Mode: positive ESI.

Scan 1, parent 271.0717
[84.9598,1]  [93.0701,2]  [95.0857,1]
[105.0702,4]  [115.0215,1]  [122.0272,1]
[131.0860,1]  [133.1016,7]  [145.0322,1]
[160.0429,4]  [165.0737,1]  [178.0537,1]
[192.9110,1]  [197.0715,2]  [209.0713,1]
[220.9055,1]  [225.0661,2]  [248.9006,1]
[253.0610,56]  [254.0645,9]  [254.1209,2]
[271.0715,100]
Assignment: Likely formula C14H10N2O4 ([M+H]+, ion C14H11N2O4+). (p = 0.91). Observed at 134 s.
Peak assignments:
271.0715: C14H11N2O4+ (precursor)
253.0610: C14H9N2O3+ loss of H2O

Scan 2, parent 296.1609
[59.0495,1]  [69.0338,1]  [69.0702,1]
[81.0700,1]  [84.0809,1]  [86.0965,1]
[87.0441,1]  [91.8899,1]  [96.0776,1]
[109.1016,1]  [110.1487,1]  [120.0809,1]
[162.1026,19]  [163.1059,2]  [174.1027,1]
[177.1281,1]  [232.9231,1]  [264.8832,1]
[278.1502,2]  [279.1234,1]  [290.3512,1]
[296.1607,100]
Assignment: Ion formula probably C14H22N3O4+. (p = 0.66). Observed at 135 s.
Peak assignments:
296.1607: C14H22N3O4+ (precursor)
278.1502: C14H20N3O3+ loss of H2O
174.1027: C10H12N3+ loss of C4H10O4
162.1026: C9H12N3+ loss of C5H10O4
120.0809: C8H10N+ loss of C6H12N2O4
87.0441: C4H7O2+
86.0965: C5H12N+
84.0809: C5H10N+

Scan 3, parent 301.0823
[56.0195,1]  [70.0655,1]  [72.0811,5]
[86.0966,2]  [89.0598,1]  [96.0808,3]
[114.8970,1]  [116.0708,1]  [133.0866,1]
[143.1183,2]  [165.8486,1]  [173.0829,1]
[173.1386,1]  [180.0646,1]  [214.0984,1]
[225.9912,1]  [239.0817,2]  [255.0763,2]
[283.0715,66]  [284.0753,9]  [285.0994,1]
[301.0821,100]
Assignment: Likely formula C15H12N2O5 ([M+H]+, ion C15H13N2O5+). (p = 0.97). Observed at 135 s.
Ranked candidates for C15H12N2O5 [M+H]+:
CN(C)c1ccc2nc3c(C(=O)O)cc(=O)c(O)c-3oc2c1 43%
not listed 57%
Peak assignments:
301.0821: C15H13N2O5+ (precursor)
283.0715: C15H11N2O4+ loss of H2O

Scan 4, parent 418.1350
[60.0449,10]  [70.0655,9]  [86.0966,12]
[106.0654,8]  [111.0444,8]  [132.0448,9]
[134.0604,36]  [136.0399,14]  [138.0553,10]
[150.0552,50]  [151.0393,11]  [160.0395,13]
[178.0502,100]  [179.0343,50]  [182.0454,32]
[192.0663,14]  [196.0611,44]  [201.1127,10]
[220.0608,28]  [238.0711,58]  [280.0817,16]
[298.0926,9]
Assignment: The ion is C17H24NO11+. (p = 1.00). Observed at 136 s.
Peak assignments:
298.0926: C13H16NO7+ loss of C4H8O4
280.0817: C13H14NO6+ loss of C4H10O5
238.0711: C11H12NO5+ loss of C6H12O6
220.0608: C11H10NO4+ loss of C6H14O7
201.1127: C10H17O4+
196.0611: C9H10NO4+
192.0663: C10H10NO3+
182.0454: C8H8NO4+
179.0343: C9H7O4+
178.0502: C9H8NO3+
160.0395: C9H6NO2+
151.0393: C8H7O3+
150.0552: C8H8NO2+
138.0553: C7H8NO2+
136.0399: C7H6NO2+
134.0604: C8H8NO+
132.0448: C8H6NO+
111.0444: C6H7O2+
106.0654: C7H8N+
86.0966: C5H12N+
70.0655: C4H8N+
60.0449: C2H6NO+

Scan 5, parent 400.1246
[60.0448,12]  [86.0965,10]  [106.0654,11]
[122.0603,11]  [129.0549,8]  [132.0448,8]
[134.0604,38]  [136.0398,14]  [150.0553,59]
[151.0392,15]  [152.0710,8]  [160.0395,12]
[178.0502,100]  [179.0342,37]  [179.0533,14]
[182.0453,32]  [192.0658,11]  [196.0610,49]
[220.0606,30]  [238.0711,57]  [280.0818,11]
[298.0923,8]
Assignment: The ion is C17H22NO10+. (p = 1.00). Observed at 137 s.
Peak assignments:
298.0923: C13H16NO7+ loss of C4H6O3
280.0818: C13H14NO6+ loss of C4H8O4
238.0711: C11H12NO5+ loss of C6H10O5
220.0606: C11H10NO4+ loss of C6H12O6
196.0610: C9H10NO4+
192.0658: C10H10NO3+
182.0453: C8H8NO4+
179.0342: C9H7O4+
178.0502: C9H8NO3+
160.0395: C9H6NO2+
152.0710: C8H10NO2+
151.0392: C8H7O3+
150.0553: C8H8NO2+
136.0398: C7H6NO2+
134.0604: C8H8NO+
132.0448: C8H6NO+
129.0549: C6H9O3+
122.0603: C7H8NO+
106.0654: C7H8N+
86.0965: C5H12N+
60.0448: C2H6NO+

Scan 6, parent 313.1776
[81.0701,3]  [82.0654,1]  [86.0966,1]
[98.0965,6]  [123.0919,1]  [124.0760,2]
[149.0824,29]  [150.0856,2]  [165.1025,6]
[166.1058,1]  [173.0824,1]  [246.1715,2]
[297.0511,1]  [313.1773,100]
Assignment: [M+H]+, C16H20N6O, CC1CCN(C(=O)CC#N)CC1N(C)c1ncnc2[nH]ccc12, Tofacitinib [level 2]. Class: Organoheterocyclic compounds > Piperidines. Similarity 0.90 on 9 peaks. Observed at 137 s.
Peak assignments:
313.1773: C16H21N6O+ (precursor)
246.1715: C13H20N5+ loss of C3HNO
173.0824: C9H9N4+ loss of C7H12N2O
165.1025: C9H13N2O+ loss of C7H8N4
149.0824: C7H9N4+ loss of C9H12N2O
124.0760: C7H10NO+ loss of C9H11N5
123.0919: C7H11N2+ loss of C9H10N4O
98.0965: C6H12N+
82.0654: C5H8N+
81.0701: C6H9+

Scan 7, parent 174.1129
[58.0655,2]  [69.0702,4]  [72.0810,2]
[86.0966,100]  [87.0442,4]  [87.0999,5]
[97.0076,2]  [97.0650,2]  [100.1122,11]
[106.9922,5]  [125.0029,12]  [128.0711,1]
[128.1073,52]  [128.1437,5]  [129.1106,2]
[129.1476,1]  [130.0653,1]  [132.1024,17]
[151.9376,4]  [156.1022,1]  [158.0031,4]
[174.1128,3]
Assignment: Likely formula C8H15NO3 ([M+H]+, ion C8H16NO3+). Class: Carboxylic acids and derivatives. (p = 0.99). Observed at 138 s.
Ranked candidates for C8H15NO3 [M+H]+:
N-acetyl-l-leucine, CC(=O)NC(CC(C)C)C(=O)O 45%
N-Acetyl-allo-isoleucine, CCC(C)C(NC(C)=O)C(=O)O 7%
N-acetyl-d-norleucine, CCCCC(NC(C)=O)C(=O)O 6%
not listed 42%
Peak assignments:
174.1128: C8H16NO3+ (precursor)
132.1024: C6H14NO2+ loss of C2H2O
128.1073: C7H14NO+ loss of CH2O2
100.1122: C6H14N+ loss of C2H2O3
86.0966: C5H12N+ loss of C3H4O3
69.0702: C5H9+ loss of C3H7NO3

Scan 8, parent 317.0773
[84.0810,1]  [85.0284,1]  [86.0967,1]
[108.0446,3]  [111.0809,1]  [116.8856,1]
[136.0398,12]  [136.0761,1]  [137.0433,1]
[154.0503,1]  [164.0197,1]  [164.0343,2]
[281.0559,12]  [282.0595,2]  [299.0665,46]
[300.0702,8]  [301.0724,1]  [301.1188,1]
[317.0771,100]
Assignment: Likely formula C15H12N2O6 ([M+H]+, ion C15H13N2O6+). Class: Benzene and substituted derivatives. (p = 0.98). Observed at 139 s.
Peak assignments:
317.0771: C15H13N2O6+ (precursor)
299.0665: C15H11N2O5+ loss of H2O
281.0559: C15H9N2O4+ loss of 2 H2O
164.0343: C8H6NO3+ loss of C7H7NO3
136.0398: C7H6NO2+ loss of C8H7NO4
108.0446: C6H6NO+

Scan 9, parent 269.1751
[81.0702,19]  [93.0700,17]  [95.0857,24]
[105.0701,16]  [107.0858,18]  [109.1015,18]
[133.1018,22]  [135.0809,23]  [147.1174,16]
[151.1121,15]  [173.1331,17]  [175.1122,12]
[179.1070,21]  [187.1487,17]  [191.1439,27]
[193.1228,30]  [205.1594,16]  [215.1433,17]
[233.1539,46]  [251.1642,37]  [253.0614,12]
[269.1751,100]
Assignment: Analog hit: alprostadil | CCCCCC(O)C=CC1C(O)CC(=O)C1CCCCCCC(=O)O | [M+H-H2O]+ | delta -68.0626 | -C5H8. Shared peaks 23, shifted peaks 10. Ion formula C15H25O4+. The link is tentative. Observed at 141 s.
Peak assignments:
269.1751: C15H25O4+ (precursor)
251.1642: C15H23O3+ loss of H2O
233.1539: C15H21O2+ loss of 2 H2O
215.1433: C15H19O+ loss of 3 H2O
205.1594: C14H21O+ loss of CH2O2 + H2O
193.1228: C12H17O2+ loss of C3H8O2
191.1439: C13H19O+ loss of C2H6O3
187.1487: C14H19+ loss of CH6O4
175.1122: C12H15O+ loss of C3H10O3
173.1331: C13H17+ loss of C2H8O4
147.1174: C11H15+ loss of C4H10O4
135.0809: C9H11O+ loss of C6H14O3
133.1018: C10H13+ loss of C5H12O4
109.1015: C8H13+ loss of C7H12O4
107.0858: C8H11+ loss of C7H14O4
105.0701: C8H9+ loss of C7H16O4
95.0857: C7H11+ loss of C8H14O4
93.0700: C7H9+ loss of C8H16O4
81.0702: C6H9+ loss of C9H16O4

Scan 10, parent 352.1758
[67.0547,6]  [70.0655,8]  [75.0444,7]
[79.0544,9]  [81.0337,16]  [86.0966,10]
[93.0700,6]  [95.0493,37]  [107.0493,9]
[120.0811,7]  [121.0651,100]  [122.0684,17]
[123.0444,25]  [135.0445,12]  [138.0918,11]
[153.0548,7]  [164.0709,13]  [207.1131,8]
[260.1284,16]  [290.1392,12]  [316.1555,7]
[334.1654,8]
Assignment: Likely formula C18H25NO6 ([M+H]+, ion C18H26NO6+). Class: Phenols. (p = 0.87). Observed at 141 s.
Ranked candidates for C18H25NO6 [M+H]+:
CC(O)C(O)C(O)C(O)C=CC=CC(=O)NCCc1ccc(O)cc1 (in silico) 21%
not listed 79%
Peak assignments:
334.1654: C18H24NO5+ loss of H2O
316.1555: C18H22NO4+ loss of 2 H2O
290.1392: C16H20NO4+ loss of C2H6O2
260.1284: C15H18NO3+ loss of C3H8O3
164.0709: C9H10NO2+ loss of C9H16O4
153.0548: C8H9O3+ loss of C10H17NO3
138.0918: C8H12NO+
135.0445: C8H7O2+
123.0444: C7H7O2+
121.0651: C8H9O+
120.0811: C8H10N+
107.0493: C7H7O+
95.0493: C6H7O+
93.0700: C7H9+
86.0966: C5H12N+
81.0337: C5H5O+
79.0544: C6H7+
75.0444: C3H7O2+
70.0655: C4H8N+
67.0547: C5H7+

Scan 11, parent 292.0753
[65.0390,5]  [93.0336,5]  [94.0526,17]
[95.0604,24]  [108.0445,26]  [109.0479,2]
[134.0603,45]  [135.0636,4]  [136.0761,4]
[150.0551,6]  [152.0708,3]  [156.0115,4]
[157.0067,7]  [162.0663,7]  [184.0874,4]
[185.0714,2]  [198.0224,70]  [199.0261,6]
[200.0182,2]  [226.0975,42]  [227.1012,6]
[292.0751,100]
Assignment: The ion is C13H14N3O3S+. Class: Benzene and substituted derivatives. (p = 1.00). Observed at 143 s.
Peak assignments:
292.0751: C13H14N3O3S+ (precursor)
226.0975: C13H12N3O+ loss of H2O2S
198.0224: C8H8NO3S+ loss of C5H6N2
184.0874: C11H10N3+ loss of C2H4O3S
162.0663: C8H8N3O+ loss of C5H6O2S
157.0067: C5H5N2O2S+ loss of C8H9NO
156.0115: C6H6NO2S+ loss of C7H8N2O
152.0708: C8H10NO2+ loss of C5H4N2OS
150.0551: C8H8NO2+ loss of C5H6N2OS
136.0761: C8H10NO+ loss of C5H4N2O2S
134.0603: C8H8NO+ loss of C5H6N2O2S
108.0445: C6H6NO+ loss of C7H8N2O2S
95.0604: C5H7N2+ loss of C8H7NO3S
94.0526: C5H6N2+•
93.0336: C6H5O+ loss of C7H9N3O2S
65.0390: C5H5+

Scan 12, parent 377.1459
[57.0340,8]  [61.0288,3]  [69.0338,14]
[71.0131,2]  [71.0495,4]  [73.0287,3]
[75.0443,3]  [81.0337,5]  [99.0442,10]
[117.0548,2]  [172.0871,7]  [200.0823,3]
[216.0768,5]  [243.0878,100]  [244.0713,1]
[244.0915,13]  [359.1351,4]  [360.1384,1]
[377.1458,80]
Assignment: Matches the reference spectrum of Riboflavin. Formula C17H20N4O6, ion [M+H]+, structure Cc1cc2nc3c(=O)[nH]c(=O)nc-3n(CC(O)C(O)C(O)CO)c2cc1C. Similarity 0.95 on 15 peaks. Observed at 145 s.
Peak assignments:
377.1458: C17H21N4O6+ (precursor)
359.1351: C17H19N4O5+ loss of H2O
243.0878: C12H11N4O2+ loss of C5H10O4
216.0768: C11H10N3O2+ loss of C6H11NO4
200.0823: C11H10N3O+ loss of C6H11NO5
172.0871: C10H10N3+
117.0548: C5H9O3+
99.0442: C5H7O2+
81.0337: C5H5O+
75.0443: C3H7O2+
73.0287: C3H5O2+
71.0495: C4H7O+
71.0131: C3H3O2+
69.0338: C4H5O+
61.0288: C2H5O2+
57.0340: C3H5O+

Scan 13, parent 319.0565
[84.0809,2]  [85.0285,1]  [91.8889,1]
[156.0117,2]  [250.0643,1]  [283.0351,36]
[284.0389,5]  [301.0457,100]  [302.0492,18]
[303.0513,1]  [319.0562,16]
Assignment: Likely formula C14H10N2O7 ([M+H]+, ion C14H11N2O7+). (p = 0.97). Observed at 147 s.
Ranked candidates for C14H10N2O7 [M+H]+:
O=C(O)c1cc(N=Nc2cc(C(=O)O)c(O)cc2O)ccc1O (in silico) 6%
O=C(O)c1cc(N=Nc2ccc(O)c(C(=O)O)c2O)ccc1O (in silico) 3%
Nc1c(O)cc(N=C2C(=O)C=CC=C2C(=O)O)c(O)c1C(=O)O 3%
not listed 88%
Peak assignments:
319.0562: C14H11N2O7+ (precursor)
301.0457: C14H9N2O6+ loss of H2O

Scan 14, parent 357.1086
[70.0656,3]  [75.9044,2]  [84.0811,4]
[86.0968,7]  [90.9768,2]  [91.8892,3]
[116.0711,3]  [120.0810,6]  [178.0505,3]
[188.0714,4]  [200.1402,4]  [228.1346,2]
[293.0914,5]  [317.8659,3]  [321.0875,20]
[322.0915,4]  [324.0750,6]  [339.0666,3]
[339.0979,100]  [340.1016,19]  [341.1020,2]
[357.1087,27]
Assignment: Likely formula C18H16N2O6 ([M+H]+, ion C18H17N2O6+). (p = 0.81). Observed at 149 s.
Peak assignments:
357.1087: C18H17N2O6+ (precursor)
339.0979: C18H15N2O5+ loss of H2O
321.0875: C18H13N2O4+ loss of 2 H2O
120.0810: C8H10N+

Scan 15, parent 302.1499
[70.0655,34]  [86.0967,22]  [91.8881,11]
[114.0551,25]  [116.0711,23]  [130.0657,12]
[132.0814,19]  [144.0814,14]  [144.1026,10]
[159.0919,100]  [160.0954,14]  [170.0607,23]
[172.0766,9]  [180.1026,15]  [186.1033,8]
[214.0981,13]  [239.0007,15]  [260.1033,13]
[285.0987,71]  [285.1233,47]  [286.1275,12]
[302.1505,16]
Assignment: trp-pro, NC(Cc1c[nH]c2ccccc12)C(=O)N1CCCC1C(=O)O or a close isomer (C16H19N3O3, [M+H]+). Class: Carboxylic acids and derivatives. (p = 0.96). Observed at 149 s.
Ranked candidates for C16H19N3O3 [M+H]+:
trp-pro, NC(Cc1c[nH]c2ccccc12)C(=O)N1CCCC1C(=O)O 96%
not listed 4%
Peak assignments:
302.1505: C16H20N3O3+ (precursor)
285.1233: C16H17N2O3+ loss of NH3
260.1033: C13H14N3O3+ loss of C3H6
214.0981: C12H12N3O+ loss of C4H8O2
186.1033: C11H12N3+ loss of C5H8O3
180.1026: C10H14NO2+ loss of C6H6N2O
172.0766: C11H10NO+ loss of C5H10N2O2
170.0607: C11H8NO+ loss of C5H12N2O2
159.0919: C10H11N2+ loss of C6H9NO3
144.1026: C7H14NO2+ loss of C9H6N2O
144.0814: C10H10N+ loss of C6H10N2O3
132.0814: C9H10N+ loss of C7H10N2O3
130.0657: C9H8N+ loss of C7H12N2O3
116.0711: C5H10NO2+ loss of C11H10N2O
114.0551: C5H8NO2+ loss of C11H12N2O
86.0967: C5H12N+
70.0655: C4H8N+

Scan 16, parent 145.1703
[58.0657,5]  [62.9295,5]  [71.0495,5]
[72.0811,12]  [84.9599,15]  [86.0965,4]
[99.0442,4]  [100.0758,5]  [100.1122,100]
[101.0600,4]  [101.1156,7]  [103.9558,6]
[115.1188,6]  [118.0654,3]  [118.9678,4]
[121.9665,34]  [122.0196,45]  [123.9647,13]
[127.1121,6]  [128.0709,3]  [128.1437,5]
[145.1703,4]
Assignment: Likely formula C8H20N2 ([M+H]+, ion C8H21N2+). (p = 0.92). Observed at 150 s.
Peak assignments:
145.1703: C8H21N2+ (precursor)
128.1437: C8H18N+ loss of NH3
100.1122: C6H14N+ loss of C2H7N
72.0811: C4H10N+ loss of C4H11N
58.0657: C3H8N+ loss of C5H13N

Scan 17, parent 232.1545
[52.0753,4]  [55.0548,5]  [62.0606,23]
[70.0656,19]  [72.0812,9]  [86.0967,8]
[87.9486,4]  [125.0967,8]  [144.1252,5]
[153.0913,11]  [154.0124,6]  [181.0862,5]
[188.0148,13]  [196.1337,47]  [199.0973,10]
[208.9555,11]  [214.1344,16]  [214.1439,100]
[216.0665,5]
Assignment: The ion is C11H22NO4+. (p = 1.00). Observed at 152 s.
Peak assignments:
214.1439: C11H20NO3+ loss of H2O
196.1337: C11H18NO2+ loss of 2 H2O
153.0913: C9H13O2+ loss of C2H9NO2
125.0967: C8H13O+ loss of C3H9NO3
86.0967: C5H12N+ loss of C6H10O4
72.0812: C4H10N+ loss of C7H12O4
70.0656: C4H8N+ loss of C7H14O4
62.0606: C2H8NO+ loss of C9H14O3
55.0548: C4H7+ loss of C7H15NO4

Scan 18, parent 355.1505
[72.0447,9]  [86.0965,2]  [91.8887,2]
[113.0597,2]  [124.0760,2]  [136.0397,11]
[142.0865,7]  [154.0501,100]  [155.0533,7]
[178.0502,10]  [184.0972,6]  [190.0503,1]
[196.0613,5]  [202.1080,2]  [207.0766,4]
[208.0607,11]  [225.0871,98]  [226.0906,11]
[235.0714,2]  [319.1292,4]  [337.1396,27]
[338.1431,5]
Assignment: Likely formula C16H22N2O7 ([M+H]+, ion C16H23N2O7+). (p = 0.98). Observed at 153 s.
Peak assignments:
337.1396: C16H21N2O6+ loss of H2O
319.1292: C16H19N2O5+ loss of 2 H2O
225.0871: C10H13N2O4+ loss of C6H10O3
208.0607: C10H10NO4+ loss of C6H13NO3
196.0613: C9H10NO4+ loss of C7H13NO3
184.0972: C9H14NO3+ loss of C7H9NO4
178.0502: C9H8NO3+ loss of C7H15NO4
154.0501: C7H8NO3+
142.0865: C7H12NO2+
136.0397: C7H6NO2+
72.0447: C3H6NO+

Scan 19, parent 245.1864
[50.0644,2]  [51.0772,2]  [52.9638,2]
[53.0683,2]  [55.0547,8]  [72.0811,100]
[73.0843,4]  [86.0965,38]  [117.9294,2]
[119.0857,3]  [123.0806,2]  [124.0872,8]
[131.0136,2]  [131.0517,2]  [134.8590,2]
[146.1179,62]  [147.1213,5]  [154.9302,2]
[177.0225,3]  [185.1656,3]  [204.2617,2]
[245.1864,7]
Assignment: Likely formula C12H24N2O3 ([M+H]+, ion C12H25N2O3+). Class: Carboxylic acids and derivatives. (p = 0.98). Observed at 153 s.
Peak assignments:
245.1864: C12H25N2O3+ (precursor)
146.1179: C7H16NO2+ loss of C5H9NO
86.0965: C5H12N+ loss of C7H13NO3
72.0811: C4H10N+ loss of C8H15NO3
55.0547: C4H7+ loss of C8H18N2O3

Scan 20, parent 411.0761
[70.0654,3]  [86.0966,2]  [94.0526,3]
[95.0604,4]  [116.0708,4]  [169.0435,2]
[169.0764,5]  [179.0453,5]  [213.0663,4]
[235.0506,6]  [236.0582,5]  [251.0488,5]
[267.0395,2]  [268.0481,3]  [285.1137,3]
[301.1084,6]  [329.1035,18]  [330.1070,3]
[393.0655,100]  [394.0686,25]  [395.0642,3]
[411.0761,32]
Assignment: Likely formula C19H14N4O5S ([M+H]+, ion C19H15N4O5S+). (p = 0.95). Observed at 154 s.
Peak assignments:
411.0761: C19H15N4O5S+ (precursor)
393.0655: C19H13N4O4S+ loss of H2O
329.1035: C19H13N4O2+ loss of H2O3S
301.1084: C18H13N4O+ loss of CH2O4S
251.0488: C11H11N2O3S+ loss of C8H4N2O2
179.0453: C8H7N2O3+

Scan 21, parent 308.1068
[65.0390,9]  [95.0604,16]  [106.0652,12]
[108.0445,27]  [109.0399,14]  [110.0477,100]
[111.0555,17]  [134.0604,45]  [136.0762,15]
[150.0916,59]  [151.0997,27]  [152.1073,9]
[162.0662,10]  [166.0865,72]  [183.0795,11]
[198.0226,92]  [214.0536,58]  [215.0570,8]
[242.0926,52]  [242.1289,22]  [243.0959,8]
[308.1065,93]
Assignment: Ion formula probably C14H18N3O3S+. (p = 0.70). Observed at 158 s.
Peak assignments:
308.1065: C14H18N3O3S+ (precursor)
242.1289: C14H16N3O+ loss of H2O2S
242.0926: C13H12N3O2+ loss of CH6OS
214.0536: C9H12NO3S+ loss of C5H6N2
198.0226: C8H8NO3S+ loss of C6H10N2
166.0865: C9H12NO2+ loss of C5H6N2OS
162.0662: C8H8N3O+ loss of C6H10O2S
152.1073: C9H14NO+ loss of C5H4N2O2S
151.0997: C9H13NO+•
150.0916: C9H12NO+ loss of C5H6N2O2S
136.0762: C8H10NO+ loss of C6H8N2O2S
134.0604: C8H8NO+ loss of C6H10N2O2S
111.0555: C5H7N2O+ loss of C9H11NO2S
110.0477: C5H6N2O+•
109.0399: C5H5N2O+ loss of C9H13NO2S
108.0445: C6H6NO+
106.0652: C7H8N+
95.0604: C5H7N2+
65.0390: C5H5+

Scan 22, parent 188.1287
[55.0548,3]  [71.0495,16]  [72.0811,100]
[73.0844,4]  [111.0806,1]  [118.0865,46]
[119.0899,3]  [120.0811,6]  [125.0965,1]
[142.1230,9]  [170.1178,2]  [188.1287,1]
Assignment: Likely formula C9H17NO3 ([M+H]+, ion C9H18NO3+). Class: Carboxylic acids and derivatives. (p = 0.98). Observed at 158 s.
Ranked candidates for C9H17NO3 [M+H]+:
2-(butanoylamino)pentanoic acid, CCCC(=O)NC(CCC)C(=O)O 6%
3-methyl-2-(2-methylpropanoylamino)butanoic acid, CC(C)C(=O)NC(C(=O)O)C(C)C 6%
Val-C4:0, CCCC(=O)NC(C(=O)O)C(C)C (in silico) 4%
not listed 84%
Peak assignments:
188.1287: C9H18NO3+ (precursor)
142.1230: C8H16NO+ loss of CH2O2
120.0811: C8H10N+ loss of CH8O3
118.0865: C5H12NO2+ loss of C4H6O
72.0811: C4H10N+ loss of C5H8O3
71.0495: C4H7O+ loss of C5H11NO2

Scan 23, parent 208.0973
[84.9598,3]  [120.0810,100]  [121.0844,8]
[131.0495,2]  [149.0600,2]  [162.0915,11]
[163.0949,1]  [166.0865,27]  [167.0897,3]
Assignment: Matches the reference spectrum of N-acetylphenylalanine. Formula C11H13NO3, ion [M+H]+, structure O=C(C)NC(Cc1ccccc1)C(=O)O. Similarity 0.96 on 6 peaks. Observed at 159 s.
Peak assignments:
166.0865: C9H12NO2+ loss of C2H2O
162.0915: C10H12NO+ loss of CH2O2
149.0600: C9H9O2+ loss of C2H5NO
131.0495: C9H7O+ loss of C2H7NO2
120.0810: C8H10N+ phenylalanine immonium

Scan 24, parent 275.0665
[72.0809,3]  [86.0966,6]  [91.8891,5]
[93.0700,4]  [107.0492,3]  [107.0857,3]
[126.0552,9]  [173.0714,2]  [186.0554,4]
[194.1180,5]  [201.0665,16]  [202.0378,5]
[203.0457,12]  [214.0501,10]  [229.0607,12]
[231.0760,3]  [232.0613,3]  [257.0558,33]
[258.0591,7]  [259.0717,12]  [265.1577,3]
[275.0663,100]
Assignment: The ion is C13H11N2O5+. (p = 0.98). Observed at 159 s.
Peak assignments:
275.0663: C13H11N2O5+ (precursor)
257.0558: C13H9N2O4+ loss of H2O
232.0613: C12H10NO4+ loss of HNCO
231.0760: C12H11N2O3+ loss of CO2
229.0607: C12H9N2O3+ loss of CH2O2
214.0501: C12H8NO3+ loss of CH3NO2
203.0457: C10H7N2O3+ loss of C3H4O2
202.0378: C10H6N2O3+•
201.0665: C11H9N2O2+ loss of C2H2O3
186.0554: C11H8NO2+ loss of C2H3NO3
173.0714: C10H9N2O+ loss of C3H2O4
107.0492: C7H7O+ loss of C6H4N2O4

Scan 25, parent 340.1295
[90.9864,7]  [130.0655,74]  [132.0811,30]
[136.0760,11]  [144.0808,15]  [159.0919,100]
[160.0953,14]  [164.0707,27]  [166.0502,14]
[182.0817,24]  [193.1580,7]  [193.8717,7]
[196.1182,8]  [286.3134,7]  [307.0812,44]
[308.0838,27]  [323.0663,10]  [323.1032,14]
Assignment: Likely formula C18H17N3O4 ([M+H]+, ion C18H18N3O4+). (p = 0.91). Observed at 166 s.
Ranked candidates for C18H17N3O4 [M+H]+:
NC(Cc1c[nH]c2ccccc12)C(=O)Nc1ccc(O)c(C(=O)O)c1 (in silico) 12%
not listed 88%
Peak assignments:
323.1032: C18H15N2O4+ loss of NH3
182.0817: C9H12NO3+ loss of C9H6N2O
166.0502: C8H8NO3+ loss of C10H10N2O
164.0707: C9H10NO2+ loss of C9H8N2O2
159.0919: C10H11N2+ loss of C8H7NO4
144.0808: C10H10N+ loss of C8H8N2O4
136.0760: C8H10NO+
132.0811: C9H10N+
130.0655: C9H8N+

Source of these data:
Source: Homo sapiens
Acquired on: Q Exactive
Preparation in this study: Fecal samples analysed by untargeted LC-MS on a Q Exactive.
Clinical group: inflammatory bowel disease
Material: feces
Data set: IBD Stool Samples Metabolomics
Keywords: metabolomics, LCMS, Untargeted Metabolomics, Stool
